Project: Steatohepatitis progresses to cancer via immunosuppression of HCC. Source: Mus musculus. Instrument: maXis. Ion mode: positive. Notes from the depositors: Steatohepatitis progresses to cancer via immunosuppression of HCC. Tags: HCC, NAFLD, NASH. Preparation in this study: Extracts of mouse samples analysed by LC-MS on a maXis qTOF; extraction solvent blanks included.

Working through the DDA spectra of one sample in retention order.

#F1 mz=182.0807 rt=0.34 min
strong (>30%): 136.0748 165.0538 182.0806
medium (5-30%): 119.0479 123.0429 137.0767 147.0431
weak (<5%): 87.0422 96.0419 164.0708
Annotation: Neutral formula C9H11NO3 ([M+H]+); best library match Tyrosine, SMILES NC(Cc1ccc(O)cc1)C(=O)O. Class: Organic acids and derivatives / Carboxylic acids and derivatives.
Assigned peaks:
  119.0479 C8H7O+ loss of CH5NO2
  123.0429 C7H7O2+ loss of C2H5NO
  136.0748 C8H10NO+ loss of CH2O2
  147.0431 C9H7O2+ loss of H2O + NH3
  165.0538 C9H9O3+ loss of NH3
  182.0806 precursor

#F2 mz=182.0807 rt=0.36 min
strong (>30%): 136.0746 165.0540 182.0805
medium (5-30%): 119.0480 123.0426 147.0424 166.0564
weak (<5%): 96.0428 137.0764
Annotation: Level 2: Tyrosine | C9H11NO3 | [M+H]+ | NC(Cc1ccc(O)cc1)C(=O)O.
Assigned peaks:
  119.0480 C8H7O+ loss of CH5NO2
  136.0746 C8H10NO+ loss of CH2O2
  165.0540 C9H9O3+ loss of NH3
  182.0805 precursor

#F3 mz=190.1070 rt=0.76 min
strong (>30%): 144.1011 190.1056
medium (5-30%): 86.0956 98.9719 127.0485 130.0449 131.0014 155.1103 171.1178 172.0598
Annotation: The ion is C8H16NO4+.
Assigned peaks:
  86.0956 C5H12N+ loss of C3H4O4
  144.1011 C7H14NO2+ loss of CH2O2
  190.1056 precursor
